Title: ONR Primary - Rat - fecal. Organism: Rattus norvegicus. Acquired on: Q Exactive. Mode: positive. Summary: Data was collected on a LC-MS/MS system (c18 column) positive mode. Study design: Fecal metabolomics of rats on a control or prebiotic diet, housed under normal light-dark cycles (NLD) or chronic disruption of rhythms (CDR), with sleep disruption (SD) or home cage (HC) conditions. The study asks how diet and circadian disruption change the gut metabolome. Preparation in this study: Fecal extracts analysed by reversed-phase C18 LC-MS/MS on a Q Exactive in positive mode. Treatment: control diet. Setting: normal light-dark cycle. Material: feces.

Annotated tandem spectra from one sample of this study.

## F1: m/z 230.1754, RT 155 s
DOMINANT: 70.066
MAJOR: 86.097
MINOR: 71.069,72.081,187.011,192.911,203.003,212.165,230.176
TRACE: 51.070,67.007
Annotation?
Ion C12H24NO3+, likely [M+H]+ of C12H23NO3; structure open.
Peaks:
- 70.066 = C4H8N+ (loss of C8H16O3)
- 72.081 = C4H10N+ (loss of C8H14O3)
- 86.097 = C5H12N+ (loss of C7H12O3)
- 212.165 = C12H22NO2+ (loss of H2O)
- 230.176 = precursor

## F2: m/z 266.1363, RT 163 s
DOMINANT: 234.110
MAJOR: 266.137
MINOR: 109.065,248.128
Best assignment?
Ion formula C12H21NNaO4+; adduct and structure open.
Peaks:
- 109.065 = C7H9O+ (loss of C5H12NNaO3)
- 234.110 = C11H17NNaO3+ (loss of CH4O)
- 266.137 = precursor

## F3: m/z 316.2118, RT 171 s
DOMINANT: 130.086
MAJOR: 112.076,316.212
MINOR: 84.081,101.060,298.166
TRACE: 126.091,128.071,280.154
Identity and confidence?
Ion C16H30NO5+, likely [M+H]+ of C16H29NO5; structure open.
Peaks:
- 84.081 = C5H10N+
- 101.060 = C5H9O2+
- 112.076 = C6H10NO+
- 130.086 = C6H12NO2+ (loss of C10H18O3)
- 316.212 = precursor

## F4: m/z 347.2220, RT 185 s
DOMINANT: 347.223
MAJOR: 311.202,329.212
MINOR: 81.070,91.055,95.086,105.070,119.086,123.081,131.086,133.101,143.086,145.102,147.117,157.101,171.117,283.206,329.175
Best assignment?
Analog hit: Gitoxigenin | CC12CCC(O)CC1CCC1C2CCC2(C)C(C3=CC(=O)OC3)C(O)CC12O | [M+H-H2O]+ | delta -26.0157 | -C2H2. That gives C21H31O4+. The scaffold is a hypothesis.
Peaks:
- 81.070 = C6H9+
- 91.055 = C7H7+
- 95.086 = C7H11+
- 105.070 = C8H9+
- 119.086 = C9H11+
- 123.081 = C8H11O+
- 131.086 = C10H11+
- 133.101 = C10H13+
- 143.086 = C11H11+
- 145.102 = C11H13+
- 147.117 = C11H15+
- 157.101 = C12H13+ (loss of C9H18O4)
- 171.117 = C13H15+ (loss of C8H16O4)
- 283.206 = C20H27O+ (loss of CH2O2 + H2O)
- 311.202 = C21H27O2+ (loss of 2 H2O)
- 329.212 = C21H29O3+ (loss of H2O)
- 347.223 = precursor

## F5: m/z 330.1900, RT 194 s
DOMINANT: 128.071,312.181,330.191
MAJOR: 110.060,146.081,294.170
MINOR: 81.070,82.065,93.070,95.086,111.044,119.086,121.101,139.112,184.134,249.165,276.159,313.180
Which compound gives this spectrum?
C16H28NO6+ fits the precursor and fragments; [M+H]+ of C16H27NO6. Structure not assigned.
Peaks:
- 81.070 = C6H9+
- 82.065 = C5H8N+
- 93.070 = C7H9+
- 95.086 = C7H11+
- 110.060 = C6H8NO+
- 111.044 = C6H7O2+
- 119.086 = C9H11+
- 121.101 = C9H13+
- 128.071 = C6H10NO2+
- 139.112 = C9H15O+ (loss of C7H13NO5)
- 146.081 = C6H12NO3+ (loss of C10H16O3)
- 184.134 = C10H18NO2+ (loss of C6H10O4)
- 276.159 = C16H22NO3+ (loss of 3 H2O)
- 294.170 = C16H24NO4+ (loss of 2 H2O)
- 312.181 = C16H26NO5+ (loss of H2O)
- 330.191 = precursor

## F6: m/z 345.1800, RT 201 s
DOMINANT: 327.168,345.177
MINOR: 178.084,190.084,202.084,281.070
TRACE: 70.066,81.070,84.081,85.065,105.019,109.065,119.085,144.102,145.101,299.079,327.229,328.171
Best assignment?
No confident match or formula.

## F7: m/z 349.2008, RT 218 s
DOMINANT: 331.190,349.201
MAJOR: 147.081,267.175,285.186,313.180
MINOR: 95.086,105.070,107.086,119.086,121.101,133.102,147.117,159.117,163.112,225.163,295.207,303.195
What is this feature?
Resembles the [M+H]+ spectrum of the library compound (CC1C2=CC(=O)OC2(O)CC2C1C(O)CC1C(C)(CO)CCCC21C, m/z 351.2166); the precursor differs by -H2. So [M+H]+ of C20H28O5. The link is tentative.
Peaks:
- 95.086 = C7H11+
- 105.070 = C8H9+
- 107.086 = C8H11+
- 119.086 = C9H11+
- 121.101 = C9H13+
- 133.102 = C10H13+
- 147.081 = C10H11O+
- 147.117 = C11H15+
- 159.117 = C12H15+ (loss of C8H14O5)
- 267.175 = C19H23O+ (loss of CH6O4)
- 285.186 = C19H25O2+ (loss of CH2O2 + H2O)
- 303.195 = C19H27O3+ (loss of CH2O2)
- 313.180 = C20H25O3+ (loss of 2 H2O)
- 331.190 = C20H27O4+ (loss of H2O)
- 349.201 = precursor

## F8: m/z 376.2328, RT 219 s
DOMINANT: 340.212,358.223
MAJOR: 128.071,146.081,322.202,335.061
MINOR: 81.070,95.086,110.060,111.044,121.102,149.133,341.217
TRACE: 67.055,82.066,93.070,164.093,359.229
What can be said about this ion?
Ion C18H34NO7+, likely [M+H]+ of C18H33NO7; structure open.
Peaks:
- 67.055 = C5H7+
- 81.070 = C6H9+
- 82.066 = C5H8N+
- 93.070 = C7H9+
- 95.086 = C7H11+
- 110.060 = C6H8NO+
- 111.044 = C6H7O2+
- 121.102 = C9H13+
- 128.071 = C6H10NO2+
- 146.081 = C6H12NO3+
- 149.133 = C11H17+
- 164.093 = C6H14NO4+
- 322.202 = C18H28NO4+ (loss of 3 H2O)
- 340.212 = C18H30NO5+ (loss of 2 H2O)
- 358.223 = C18H32NO6+ (loss of H2O)

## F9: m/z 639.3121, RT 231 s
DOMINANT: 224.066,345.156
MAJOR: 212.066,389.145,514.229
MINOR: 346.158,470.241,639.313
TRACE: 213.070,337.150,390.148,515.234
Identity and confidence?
No annotation.

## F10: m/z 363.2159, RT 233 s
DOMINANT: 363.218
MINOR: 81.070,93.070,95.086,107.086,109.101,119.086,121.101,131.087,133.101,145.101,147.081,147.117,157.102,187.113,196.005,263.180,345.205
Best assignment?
Ion formula C21H31O5+; adduct and structure open.
Peaks:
- 81.070 = C6H9+
- 93.070 = C7H9+
- 95.086 = C7H11+
- 107.086 = C8H11+
- 109.101 = C8H13+
- 119.086 = C9H11+
- 121.101 = C9H13+
- 131.087 = C10H11+
- 133.101 = C10H13+
- 145.101 = C11H13+
- 147.081 = C10H11O+
- 147.117 = C11H15+
- 157.102 = C12H13+
- 187.113 = C13H15O+ (loss of C8H16O4)
- 263.180 = C20H23+ (loss of CH8O5)
- 345.205 = C21H29O4+ (loss of H2O)
- 363.218 = precursor

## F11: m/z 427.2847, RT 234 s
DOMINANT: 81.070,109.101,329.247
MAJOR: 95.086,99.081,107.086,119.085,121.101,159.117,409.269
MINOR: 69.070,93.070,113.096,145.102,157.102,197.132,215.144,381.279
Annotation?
Unassigned.

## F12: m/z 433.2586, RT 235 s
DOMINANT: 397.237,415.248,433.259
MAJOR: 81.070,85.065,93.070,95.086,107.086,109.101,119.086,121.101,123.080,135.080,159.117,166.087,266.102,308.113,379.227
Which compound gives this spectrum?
Ion formula C25H37O6+; adduct and structure open.
Peaks:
- 81.070 = C6H9+
- 85.065 = C5H9O+
- 93.070 = C7H9+
- 95.086 = C7H11+
- 107.086 = C8H11+
- 109.101 = C8H13+
- 119.086 = C9H11+
- 121.101 = C9H13+
- 123.080 = C8H11O+
- 135.080 = C9H11O+
- 159.117 = C12H15+
- 379.227 = C25H31O3+ (loss of 3 H2O)
- 397.237 = C25H33O4+ (loss of 2 H2O)
- 415.248 = C25H35O5+ (loss of H2O)
- 433.259 = precursor
